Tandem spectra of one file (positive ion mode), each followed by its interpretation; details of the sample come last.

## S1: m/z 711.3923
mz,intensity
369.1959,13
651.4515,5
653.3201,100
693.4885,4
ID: Level 4: C40H48F2N8O2 | [M+H]+. It comes off at 9.9 min.

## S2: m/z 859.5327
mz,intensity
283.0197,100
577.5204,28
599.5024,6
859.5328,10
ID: C43H81NaO13P+; most likely C43H81O13P as [M+Na]+. No structure assigned. Class: Glycerophospholipids. It comes off at 16.7 min.

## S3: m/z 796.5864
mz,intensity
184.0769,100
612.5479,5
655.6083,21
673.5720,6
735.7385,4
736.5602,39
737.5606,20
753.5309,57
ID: Tentative composition C45H83NO8P+. It comes off at 19.8 min.

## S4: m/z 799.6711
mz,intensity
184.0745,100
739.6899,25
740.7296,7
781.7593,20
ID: Lipid: SM 41:2;O2 (C46H91N2O6P, [M+H]+). It comes off at 23.1 min.

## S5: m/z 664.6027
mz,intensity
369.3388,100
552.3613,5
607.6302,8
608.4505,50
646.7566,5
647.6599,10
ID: Ion formula C45H78NO2+; adduct and structure open. Class: Steroids and steroid derivatives. This ion alone may not settle the call. It comes off at 28.0 min.

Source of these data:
Sample origin: Homo sapiens
Mass spectrometer: LTQ Velos ETD
Clinical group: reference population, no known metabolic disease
Material: blood plasma
Method: LC-MS/MS lipidomics positive mode
Title: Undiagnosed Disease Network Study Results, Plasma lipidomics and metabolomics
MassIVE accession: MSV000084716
